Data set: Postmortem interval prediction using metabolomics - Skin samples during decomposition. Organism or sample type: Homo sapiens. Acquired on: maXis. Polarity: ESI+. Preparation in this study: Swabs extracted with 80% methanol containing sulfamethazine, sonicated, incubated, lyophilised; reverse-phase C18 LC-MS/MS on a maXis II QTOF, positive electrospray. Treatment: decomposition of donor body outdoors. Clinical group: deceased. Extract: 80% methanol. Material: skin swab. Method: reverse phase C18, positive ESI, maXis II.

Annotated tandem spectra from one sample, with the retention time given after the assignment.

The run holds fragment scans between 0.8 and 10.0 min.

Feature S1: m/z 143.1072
strong (>30%): 143.1083 [C8H15O2+ precursor] 125.0972 [C8H13O+ (H2O lost)] 97.1027 [C7H13+ (CH2O2 lost)]
medium (5-30%): 83.0882 125.0611 108.0851 98.0931
weak (<5%): 119.0296
Feature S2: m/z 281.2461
strong (>30%): 281.2455 [C18H33O2+ precursor] 263.2361 [C18H31O+ (H2O lost)] 245.2260 [C18H29+ (2 H2O lost)] 97.1007 [C7H13+ (C11H20O2 lost)] 155.1451 253.2502 [C17H33O+ (CO lost)]
medium (5-30%): 95.0846 [C7H11+ (C11H22O2 lost)] 193.1514 111.1182 [C8H15+ (C10H18O2 lost)] 141.1240 109.1017 [C8H13+ (C10H20O2 lost)] 151.1469 [C11H19+ (C7H14O2 lost)] 207.1719 161.1360 175.1459 125.1322 [C9H17+ (C9H16O2 lost)] 123.1168 [C9H15+ (C9H18O2 lost)] 133.1029 [C10H13+ (C8H20O2 lost)]
Feature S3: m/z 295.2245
strong (>30%): 277.2163 [C18H29O2+ (H2O lost)]
medium (5-30%): 278.2148 151.1091 161.1342 [C12H17+ (C6H14O3 lost)] 109.1011 [C8H13+ (C10H18O3 lost)] 259.2085 [C18H27O+ (2 H2O lost)] 275.1905 279.2339 175.0959 163.1113 [C11H15O+ (C7H16O2 lost)] 189.1171 137.0973 [C9H13O+ (C9H18O2 lost)] 99.0810 [C6H11O+ (C12H20O2 lost)]
weak (<5%): 241.1862 185.1275 159.1156 [C12H15+ (C6H16O3 lost)] 177.1269 [C12H17O+ (C6H14O2 lost)] 81.0688 [C6H9+]
Feature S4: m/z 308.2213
strong (>30%): 308.2220 [C18H30NO3+ precursor] 192.1384 [C12H18NO+ (C6H12O2 lost)] 290.2089 [C18H28NO2+ (H2O lost)] 164.1059 [C10H14NO+ (C8H16O2 lost)]
medium (5-30%): 291.2138 293.2120 193.1456 262.2118 210.1513 [C12H20NO2+ (C6H10O lost)]
weak (<5%): 99.0799 [C6H11O+] 262.1836 125.0927 165.1102 189.1161 178.1229 [C11H16NO+ (C7H14O2 lost)] 290.1222 125.0671 263.2124
Feature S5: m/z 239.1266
strong (>30%): 163.0748 [C10H11O2+ (C3H8O2 lost)]
medium (5-30%): 105.0331 [C7H5O+ (C6H14O3 lost)] 164.0795 117.0913 [C6H13O2+ (C7H6O2 lost)] 239.1275 [C13H19O4+ precursor]
weak (<5%): 118.0955 123.0415 99.0849 117.0521 221.1146 165.0743
Feature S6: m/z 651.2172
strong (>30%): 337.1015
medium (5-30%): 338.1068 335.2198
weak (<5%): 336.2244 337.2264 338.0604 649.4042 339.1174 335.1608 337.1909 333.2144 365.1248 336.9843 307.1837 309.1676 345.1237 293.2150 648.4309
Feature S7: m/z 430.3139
strong (>30%): 412.3034 [C23H42NO5+ (H2O lost)] 148.0608 [C5H10NO4+]
medium (5-30%): 413.3024 130.0503 [C5H8NO3+] 414.3065 265.2495
weak (<5%): 102.0546 [C4H8NO2+] 149.0637 394.2945 412.1713 247.2433 148.0164 266.2537 95.0870 366.2990 394.2400
Feature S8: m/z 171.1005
strong (>30%): 125.0967 [C8H13O+ (CH2O2 lost)] 97.1013 [C7H13+ (C2H2O3 lost)]
medium (5-30%): 171.1015 [C9H15O3+ precursor] 83.0865 [C6H11+ (C3H4O3 lost)] 98.1084 107.0884 135.0763
weak (<5%): 153.0908 [C9H13O2+ (H2O lost)] 126.0952 143.1052 [C8H15O2+ (CO lost)] 91.0569 83.0514 98.0868 93.0689 81.0568 154.0816 111.0815 79.0566
Feature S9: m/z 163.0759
strong (>30%): 163.0762 [C10H11O2+ precursor] 105.0349 [C7H5O+ (C3H6O lost)]
medium (5-30%): 106.0401 97.9952 91.0539 [C7H7+ (C3H4O2 lost)] 140.0278 121.1032 106.1083
Feature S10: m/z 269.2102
strong (>30%): 155.1069 [C9H15O2+ (C7H14O lost)] 223.2074 [C15H27O+ (CH2O2 lost)]
medium (5-30%): 251.1976 269.2104 [C16H29O3+ precursor] 141.1264 [C9H17O+ (C7H12O2 lost)] 113.0983 95.0839 [C7H11+ (C9H18O3 lost)]
weak (<5%): 205.1976 224.2138 251.1606 109.1005 252.2045 155.0476 156.0867 123.1151 215.1774 122.0689 83.0868

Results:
S1 (143.1072): Ion C8H15O2+, likely [M+H]+ of C8H14O2; structure open. Class: Lactones. (p = 0.95). RT 2.7 min.
Chance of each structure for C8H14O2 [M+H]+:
  CCCC1CCCC(=O)O1: 14%
  gamma-Octanolactone, CCCCC1CCC(=O)O1: 12%
  not listed: 74%
S2 (281.2461): The ion is C18H33O2+. RT 5.6 min.
S3 (295.2245): Ion C18H31O3+, likely [M+H]+ of C18H30O3; structure open. Class: Fatty Acyls. RT 4.6 min.
S4 (308.2213): Ion C18H30NO3+, likely [M+H]+ of C18H29NO3; structure open. (p = 0.93). RT 5.7 min.
Chance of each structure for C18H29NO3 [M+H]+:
  CCCCCc1ccc(C(=O)CCCCCCCC(=O)O)[nH]1 (in silico): 15%
  not listed: 85%
S5 (239.1266): Ion C13H19O4+, likely [M+H]+ of C13H18O4; structure open. Class: Benzene and substituted derivatives. (p = 0.99). RT 4.1 min.
Chance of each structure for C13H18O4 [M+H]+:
  1-(2-hydroxypropoxy)propan-2-yl benzoate, CC(O)COCC(C)OC(=O)c1ccccc1: 30%
  3-(3-hydroxypropoxy)propyl benzoate, O=C(OCCCOCCCO)c1ccccc1: 12%
  2-(2-hydroxypropoxy)propyl benzoate, CC(O)COC(C)COC(=O)c1ccccc1: 6%
  1-(1-hydroxypropan-2-yloxy)propan-2-yl benzoate, CC(CO)OCC(C)OC(=O)c1ccccc1: 6%
  2-(1-hydroxypropan-2-yloxy)propyl benzoate, CC(CO)OC(C)COC(=O)c1ccccc1: 3%
  not listed: 43%
S6 (651.2172): The ion is C36H36NaO10+. (p = 0.98). RT 5.1 min.
S7 (430.3139): Ion C23H44NO6+, likely [M+H]+ of C23H43NO6; structure open. Class: Carboxylic acids and derivatives. (p = 0.99). RT 5.6 min.
Chance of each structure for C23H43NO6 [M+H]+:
  2-(12-hydroxyoctadecanoylamino)pentanedioic acid, CCCCCCC(O)CCCCCCCCCCC(=O)NC(CCC(=O)O)C(=O)O: 30%
  3-hydroxyoctadecanoyl glutamic acid, CCCCCCCCCCCCCCCC(O)CC(=O)NC(CCC(=O)O)C(=O)O (in silico): 9%
  not listed: 61%
S8 (171.1005): The ion is C9H15O3+. RT 3.1 min.
Chance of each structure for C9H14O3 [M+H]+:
  3-butyl-3-methyloxolane-2,5-dione, CCCCC1(C)CC(=O)OC1=O: 5%
  3,3,4,4-tetramethyloxane-2,6-dione, CC1(C)CC(=O)OC(=O)C1(C)C: 5%
  3-methyl-3-propyloxane-2,6-dione, CCCC1(C)CCC(=O)OC1=O: 3%
  not listed: 87%
S9 (163.0759): The ion is C10H11O2+. (p = 1.00). RT 4.6 min.
Chance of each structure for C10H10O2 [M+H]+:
  Allyl benzoate, C=CCOC(=O)c1ccccc1: 7%
  Benzoylacetone, CC(=O)CC(=O)c1ccccc1: 7%
  1-ethyl-3-phenyl-2,4-dioxabicyclo[1.1.0]butane, CCC12OC1(c1ccccc1)O2: 4%
  not listed: 82%
S10 (269.2102): The ion is C16H29O3+. (p = 0.95). RT 5.7 min.
